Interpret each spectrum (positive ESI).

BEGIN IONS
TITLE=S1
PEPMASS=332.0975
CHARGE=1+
56.0132 4
56.9653 9
72.0811 6 C4H10N+
74.9152 4
84.0446 11 C4H6NO+
85.0285 5 C4H5O2+
86.0966 6 C5H12N+
102.0552 7 C4H8NO2+
118.0498 5 C4H8NO3+
130.0494 5 C5H8NO3+
142.0496 44 C6H8NO3+ (C7H10O6 lost)
152.0349 5 C7H6NO3+ (C6H12O6 lost)
153.0265 5
176.0345 12 C9H6NO3+ (C4H12O6 lost)
194.0449 31 C9H8NO4+ (C4H10O5 lost)
196.0607 19 C9H10NO4+ (C4H8O5 lost)
208.0609 9 C10H10NO4+ (C3H8O5 lost)
222.0397 100 C10H8NO5+ (C3H10O4 lost)
226.0711 8 C10H12NO5+ (C3H6O4 lost)
240.0499 65 C10H10NO6+ (C3H8O3 lost)
254.0658 54 C11H12NO6+ (C2H6O3 lost)
255.0693 7
272.0766 100 C11H14NO7+ (C2H4O2 lost)
273.0795 8
273.8941 7
282.0614 6 C12H12NO7+ (CH6O2 lost)
320.8365 5
332.0982 22 C13H18NO9+ precursor
END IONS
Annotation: Composition C13H18NO9+; not identified further. Elutes at 1.7 min.

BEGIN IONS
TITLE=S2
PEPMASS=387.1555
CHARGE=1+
70.0656 8 C4H8N+
72.0810 10 C4H10N+
82.0862 5
84.0444 6 C4H6NO+
86.0967 24 C5H12N+
86.1076 6
87.0445 14 C4H7O2+
89.0599 36 C4H9O2+
91.9272 6
130.0502 7 C5H8NO3+
133.0862 8 C6H13O3+
205.0686 8
221.0489 5
236.1072 28 C16H14NO+ (C4H9NO5 lost)
238.1237 39 C16H16NO+ (C4H7NO5 lost)
253.1334 68 C16H17N2O+ (C4H6O5 lost)
254.1180 8 C16H16NO2+ (C4H7NO4 lost)
265.0863 10 C17H13O3+ (C3H10N2O3 lost)
282.1115 73 C17H16NO3+ (C3H7NO3 lost)
295.1435 26 C18H19N2O2+ (C2H4O4 lost)
299.1383 100 C17H19N2O3+ (C3H4O3 lost)
324.1230 14 C19H18NO4+ (CH5NO2 lost)
328.1186 33 C18H18NO5+ (C2H5NO lost)
341.1505 74 C19H21N2O4+ (CH2O2 lost)
342.1559 8
345.1438 23 C18H21N2O5+ (C2H2O lost)
370.1298 14 C20H20NO6+ (NH3 lost)
387.1602 14
END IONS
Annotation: Likely formula C20H22N2O6 ([M+H]+, ion C20H23N2O6+). Class: Carboxylic acids and derivatives. Elutes at 1.6 min.

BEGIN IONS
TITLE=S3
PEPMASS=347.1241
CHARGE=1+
54.9987 3
78.9538 3
129.0535 3
130.0500 5 C5H8NO3+
138.0552 20 C7H8NO2+
164.0706 18 C9H10NO2+ (C8H9NO4 lost)
166.0501 17 C8H8NO3+ (C9H11NO3 lost)
182.0811 17 C9H12NO3+ (C8H7NO3 lost)
193.0571 4
198.0910 6 C13H12NO+ (C4H7NO5 lost)
208.0603 6 C10H10NO4+ (C7H9NO2 lost)
226.0878 23
240.1017 19 C15H14NO2+ (C2H5NO4 lost)
241.0969 33 C14H13N2O2+ (C3H6O4 lost)
256.0969 8 C15H14NO3+ (C2H5NO3 lost)
268.0972 20 C16H14NO3+ (CH5NO3 lost)
269.0917 16 C15H13N2O3+ (C2H6O3 lost)
283.1075 8 C16H15N2O3+ (CH2O2 + H2O lost)
284.0918 32 C16H14NO4+ (CH5NO2 lost)
286.1064 7 C16H16NO4+ (CH3NO2 lost)
287.1017 36 C15H15N2O4+ (C2H4O2 lost)
301.1168 23
311.1017 5 C17H15N2O4+ (2 H2O lost)
319.1286 7 C16H19N2O5+ (CO lost)
329.1113 4
347.1240 100 C17H19N2O6+ precursor
END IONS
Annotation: Likely formula C17H18N2O6 ([M+H]+, ion C17H19N2O6+). Elutes at 1.8 min.

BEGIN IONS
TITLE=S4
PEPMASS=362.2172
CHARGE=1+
52.0466 2
58.0656 3 C3H8N+
81.0700 10 C6H9+
84.0446 2 C4H6NO+
111.9144 3
144.1026 5 C7H14NO2+
232.9281 5
236.1496 11 C10H22NO5+ (C7H10O2 lost)
339.0840 3
344.2071 3 C17H30NO6+ (H2O lost)
362.2180 100 C17H32NO7+ precursor
END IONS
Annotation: Formula C17H31NO7 ([M+H]+), rings plus double bonds: 3. No structure assigned. Elutes at 1.0 min.

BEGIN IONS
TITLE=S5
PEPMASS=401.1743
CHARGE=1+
73.0287 2
91.0543 37 C7H7+
142.0863 4
184.0971 2
200.0740 100 C9H14NO2S+
201.0780 5
224.0737 3
242.0849 12 C11H16NO3S+ (C7H13NO3 lost)
254.0857 3
271.1109 83 C12H19N2O3S+ (C6H10O3 lost)
272.1142 5
281.0951 6 C13H17N2O3S+ (C5H12O3 lost)
383.1639 18 C18H27N2O5S+ (H2O lost)
END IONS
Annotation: Likely formula C18H28N2O6S ([M+H]+, ion C18H29N2O6S+). Class: Carboxylic acids and derivatives. Elutes at 2.2 min.
Ranked candidates for C18H28N2O6S [M+H]+: CC(C)(CO)C(O)C(=O)NCCC(=O)NCCS(=O)(=O)Cc1ccccc1 (in silico) (0.20) | none of these (0.80)

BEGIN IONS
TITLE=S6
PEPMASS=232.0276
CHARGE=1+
58.9956 10 C2H3S+ (C6H7NO5 lost)
84.9600 10
110.0059 5 C5H4NS+ (C3H6O5 lost)
128.0343 43 C5H6NO3+ (C3H4O2S lost)
153.9965 3
156.0119 8 C6H6NO2S+ (C2H4O3 lost)
158.0278 2
172.0073 2
176.9376 3
186.0225 17 C7H8NO3S+ (CH2O2 lost)
200.0014 100 C7H6NO4S+ (CH4O lost)
204.9342 3
208.9555 16
222.9453 3
226.9651 4
232.0278 19 C8H10NO5S+ precursor
END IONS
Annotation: Composition C8H10NO5S+; not identified further. Class: Carboxylic acids and derivatives. Elutes at 1.7 min.

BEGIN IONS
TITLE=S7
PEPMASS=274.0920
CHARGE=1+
84.9599 3
114.0549 2
136.0395 40 C7H6NO2+ (C4H10O5 lost)
142.0500 7 C6H8NO3+ (C5H8O4 lost)
144.0656 10 C6H10NO3+ (C5H6O4 lost)
154.0499 10 C7H8NO3+ (C4H8O4 lost)
160.0609 7 C6H10NO4+ (C5H6O3 lost)
168.0658 26 C8H10NO3+ (C3H6O4 lost)
172.0607 3
176.9386 3
182.0447 16 C8H8NO4+ (C3H8O3 lost)
186.0766 15 C8H12NO4+ (C3H4O3 lost)
204.9330 6
210.9513 3
214.0713 100 C9H12NO5+ (C2H4O2 lost)
215.0739 2
222.9436 3
232.9283 23
250.9393 9
274.0923 6 C11H16NO7+ precursor
END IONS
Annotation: Composition C11H16NO7+; not identified further. Class: Carboxylic acids and derivatives. Elutes at 1.9 min.

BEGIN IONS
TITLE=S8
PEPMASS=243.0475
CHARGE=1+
100.1235 7
102.0914 43
108.1130 5
123.0444 6 C7H7O2+ (CH5NaO5 lost)
123.1171 13
125.9616 6
127.0007 24 C3H4NaO4+ (C5H8O3 lost)
128.9758 6
137.8357 5
139.0369 100 C5H8NaO3+ (C3H4O4 lost)
181.0318 6
196.0962 6
198.0580 8
225.0373 26 C8H10NaO6+ (H2O lost)
243.0479 29 C8H12NaO7+ precursor
END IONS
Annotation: Composition C8H12NaO7+; not identified further. This ion alone may not settle the call. Elutes at 1.4 min.

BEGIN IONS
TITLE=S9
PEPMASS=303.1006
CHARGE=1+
84.9601 3
86.0968 3
151.0628 4
157.1347 2
181.0322 32 C9H9O2S+ (C3H10N2O3 lost)
198.0585 100 C9H12NO2S+ (C3H7NO3 lost)
199.0621 4
208.0432 9 C10H10NO2S+ (C2H9NO3 lost)
209.0268 4 C10H9O3S+ (C2H10N2O2 lost)
226.0533 24 C10H12NO3S+ (C2H7NO2 lost)
227.0375 15 C10H11O4S+ (C2H8N2O lost)
240.0693 29 C11H14NO3S+ (CH5NO2 lost)
244.0637 52 C10H14NO4S+ (C2H5NO lost)
268.0645 17 C12H14NO4S+ (H2O + NH3 lost)
286.0746 19 C12H16NO5S+ (NH3 lost)
END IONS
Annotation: Likely formula C12H15NO5S ([M+NH4]+, ion C12H19N2O5S+). Class: Carboxylic acids and derivatives. Elutes at 1.6 min.

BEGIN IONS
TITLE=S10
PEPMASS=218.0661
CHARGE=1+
87.0443 4
125.0233 28 C6H5O3+ (C2H7NO3 lost)
126.0269 5
129.0540 3
157.0497 10 C7H9O4+ (CH3NO2 lost)
169.0132 100 C7H5O5+ (CH7NO lost)
170.0167 2
173.0815 2
190.9538 4
201.0394 76 C8H9O6+ (NH3 lost)
END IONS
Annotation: Likely formula C8H8O6 ([M+NH4]+, ion C8H12NO6+). Elutes at 2.2 min.

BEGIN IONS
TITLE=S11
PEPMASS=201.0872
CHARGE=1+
58.9956 14
75.0443 7 C3H7O2+ (C5H6N2O2 lost)
80.9481 3
85.0287 6 C4H5O2+ (C4H8N2O2 lost)
86.0237 6 C3H4NO2+ (C5H9NO2 lost)
98.0603 15 C5H8NO+ (C3H5NO3 lost)
101.0596 5 C5H9O2+ (C3H4N2O2 lost)
110.0239 19 C5H4NO2+ (C3H9NO2 lost)
112.0396 2
114.0554 2
126.0552 5 C6H8NO2+ (C2H5NO2 lost)
127.0504 8 C5H7N2O2+ (C3H6O2 lost)
128.0344 5 C5H6NO3+ (C3H7NO lost)
128.9507 5
131.9746 6
132.0658 15 C5H10NO3+ (C3H3NO lost)
141.0661 19 C6H9N2O2+ (C2H4O2 lost)
142.0501 100 C6H8NO3+ (C2H5NO lost)
146.9619 6
149.9851 2
155.9751 5
158.0815 7 C7H12NO3+ (HNCO lost)
159.9692 2
169.0610 11 C7H9N2O3+ (CH4O lost)
174.0763 36 C7H12NO4+ (HCN lost)
177.9569 2
177.9797 3
201.0880 28 C8H13N2O4+ precursor
END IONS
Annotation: Composition C8H13N2O4+; not identified further. Elutes at 1.6 min.

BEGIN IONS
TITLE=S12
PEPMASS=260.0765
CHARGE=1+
68.9974 3
79.1039 3
90.0551 15 C3H8NO2+ (C7H6O5 lost)
101.0237 4
111.0083 10 C5H3O3+ (C5H11NO4 lost)
112.0643 3
119.0336 3
135.0798 3
139.0030 13
140.0344 59 C6H6NO3+ (C4H8O4 lost)
159.1462 3
172.9427 6
182.0451 100 C8H8NO4+ (C2H6O3 lost)
183.0480 4
195.9590 4
228.0511 19 C9H10NO6+ (CH4O lost)
237.9093 6
END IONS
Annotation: Best ion formula, uncertain: C10H14NO7+. Elutes at 1.8 min.

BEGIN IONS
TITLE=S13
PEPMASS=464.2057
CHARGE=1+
58.9956 3
70.0655 2
76.0218 65 C2H6NS+
79.0545 3
83.0491 9 C5H7O+
84.0444 11 C4H6NO+
93.0699 3
116.0161 9 C4H6NOS+
130.0499 21 C5H8NO3+
139.1118 86 C9H15O+
140.1152 2
142.0321 5 C6H8NOS+
144.0116 12 C5H6NO2S+
162.0221 66 C5H8NO3S+
177.0331 7
179.0486 100
180.0519 2
215.0489 3
233.0592 28
291.0643 2
308.0906 45 C10H18N3O6S+ (C9H16O2 lost)
END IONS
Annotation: Likely formula C19H33N3O8S ([M+H]+, ion C19H34N3O8S+). Class: Carboxylic acids and derivatives. Elutes at 2.1 min.
Ranked candidates for C19H33N3O8S [M+H]+: GSHNA, CCCCCC1OC(O)CC1SCC(NC(=O)CCC(N)C(=O)O)C(=O)NCC(=O)O (0.43) | 4-hydroxynonenal glutathione, CCCCCC(O)C(CC=O)SCC(NC(=O)CCC(N)C(=O)O)C(=O)NCC(=O)O (0.22) | CCCCCC(O)CC=C(O)NC(CCC(=O)NC(CS)C(=O)NCC(=O)O)C(=O)O (0.03) | none of these (0.32)

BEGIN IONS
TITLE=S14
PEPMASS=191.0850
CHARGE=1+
72.0448 19 C3H6NO+ (C4H9NOS lost)
78.0375 12 C2H8NS+ (C5H7NO2 lost)
86.0604 3
102.0374 12 C4H8NS+ (C3H7NO2 lost)
103.0213 49 C4H7OS+ (C3H8N2O lost)
105.9630 8
114.0378 16 C5H8NS+ (C2H7NO2 lost)
114.0551 100 C5H8NO2+ (C2H7NS lost)
116.9666 17
120.0480 63 C4H10NOS+ (C3H5NO lost)
128.0196 4
131.0638 12 C5H11N2S+ (C2H4O2 lost)
132.0477 15 C5H10NOS+ (C2H5NO lost)
139.9822 24
146.0603 4
149.0745 48 C5H13N2OS+ (C2H2O lost)
149.9408 3
167.9522 2
167.9772 41
168.0268 2
174.0586 11 C7H12NO2S+ (NH3 lost)
191.0846 45 C7H15N2O2S+ precursor
END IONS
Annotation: Composition C7H15N2O2S+; not identified further. Class: Carboxylic acids and derivatives. Elutes at 1.8 min.

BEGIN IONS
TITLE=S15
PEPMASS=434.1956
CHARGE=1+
60.9914 4 CHO3+
76.0217 21 C2H6NS+
84.0445 10 C4H6NO+
89.0598 28 C4H9O2+
102.0914 6 C5H12NO+
116.0160 7 C4H6NOS+
121.1268 5
122.0268 5 C3H8NO2S+
127.1116 35 C8H15O+
130.0496 21 C5H8NO3+
133.0860 9 C6H13O3+
144.0116 5 C5H6NO2S+
159.0838 89 C8H15OS+
162.0218 32 C5H8NO3S+
179.0483 45
202.1081 8 C9H16NO4+
202.1268 22 C10H20NOS+
287.1422 100 C13H23N2O3S+ (C5H9NO4 lost)
358.1441 5 C15H24N3O5S+ (C3H8O2 lost)
359.1636 9 C16H27N2O5S+ (C2H5NO2 lost)
END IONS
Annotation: Likely formula C18H31N3O7S ([M+H]+, ion C18H32N3O7S+). Class: Carboxylic acids and derivatives. Elutes at 2.3 min.
Ranked candidates for C18H31N3O7S [M+H]+: CCCCCC(=O)CCSCC(NC(=O)CCC(N)C(=O)O)C(=O)NCC(=O)O (in silico) (0.21) | none of these (0.79)

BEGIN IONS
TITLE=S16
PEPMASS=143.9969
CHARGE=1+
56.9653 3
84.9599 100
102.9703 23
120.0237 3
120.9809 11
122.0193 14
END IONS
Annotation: No annotation. Elutes at 1.3 min.

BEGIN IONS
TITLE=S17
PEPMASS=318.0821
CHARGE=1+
70.0292 3
84.0446 13 C4H6NO+
86.0965 5 C5H12N+
88.0394 18 C3H6NO2+
102.0546 4 C4H8NO2+
102.0916 4 C5H12NO+
111.0075 3
130.0499 37 C5H8NO3+ (C7H8O6 lost)
136.0391 15 C7H6NO2+ (C5H10O7 lost)
143.0340 4 C6H7O4+ (C6H9NO5 lost)
152.0346 4
154.0500 5 C7H8NO3+ (C5H8O6 lost)
168.0655 22 C8H10NO3+ (C4H6O6 lost)
170.0448 10 C7H8NO4+ (C5H8O5 lost)
180.0289 23 C8H6NO4+ (C4H10O5 lost)
188.0551 10 C7H10NO5+ (C5H6O4 lost)
194.0451 10 C9H8NO4+ (C3H8O5 lost)
198.0399 5 C8H8NO5+ (C4H8O4 lost)
201.0436 6
212.0551 3
219.0533 4
222.0400 6 C10H8NO5+ (C2H8O4 lost)
226.0349 31 C9H8NO6+ (C3H8O3 lost)
240.0503 18 C10H10NO6+ (C2H6O3 lost)
258.0607 100 C10H12NO7+ (C2H4O2 lost)
268.0446 16 C11H10NO7+ (CH6O2 lost)
286.0549 5 C11H12NO8+ (CH4O lost)
318.0834 4 C12H16NO9+ precursor
END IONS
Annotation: Best ion formula, uncertain: C12H16NO9+. Elutes at 1.7 min.

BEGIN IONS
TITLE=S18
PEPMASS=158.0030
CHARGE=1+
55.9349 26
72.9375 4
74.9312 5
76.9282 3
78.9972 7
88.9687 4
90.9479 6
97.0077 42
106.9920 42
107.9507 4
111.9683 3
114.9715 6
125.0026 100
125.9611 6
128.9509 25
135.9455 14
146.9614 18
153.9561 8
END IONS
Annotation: Unknown. Elutes at 1.5 min.

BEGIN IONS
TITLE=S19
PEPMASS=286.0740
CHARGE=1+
141.1022 3
151.0631 12 C8H9NO2+•
181.0320 30 C9H9O2S+ (C3H7NO3 lost)
198.0585 100 C9H12NO2S+ (C3H4O3 lost)
198.9915 2
199.0628 2
208.0434 11 C10H10NO2S+ (C2H6O3 lost)
209.0271 13 C10H9O3S+ (C2H7NO2 lost)
211.1069 8
222.0582 3
226.0536 13 C10H12NO3S+ (C2H4O2 lost)
227.0373 13 C10H11O4S+ (C2H5NO lost)
240.0698 11 C11H14NO3S+ (CH2O2 lost)
240.9102 3
244.0636 28 C10H14NO4S+ (C2H2O lost)
END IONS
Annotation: Likely formula C12H15NO5S ([M+H]+, ion C12H16NO5S+). Class: Carboxylic acids and derivatives. Elutes at 1.0 min.

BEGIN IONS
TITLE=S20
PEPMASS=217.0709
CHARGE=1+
69.0338 3
101.0597 3
125.0234 100 C6H5O3+ (C3H8O3 lost)
126.0268 3
129.0546 12 C6H9O3+ (C3H4O3 lost)
157.0497 44 C7H9O4+ (C2H4O2 lost)
185.0446 10 C8H9O5+ (CH4O lost)
END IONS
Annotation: Likely formula C9H12O6 ([M+H]+, ion C9H13O6+). Elutes at 2.2 min.

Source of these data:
Source given for the study: environmental samples
MS platform: Q Exactive
Preparation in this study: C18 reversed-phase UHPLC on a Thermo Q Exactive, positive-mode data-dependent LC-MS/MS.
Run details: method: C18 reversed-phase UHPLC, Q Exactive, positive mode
Title: EMP 500 Metabolomics
Accession: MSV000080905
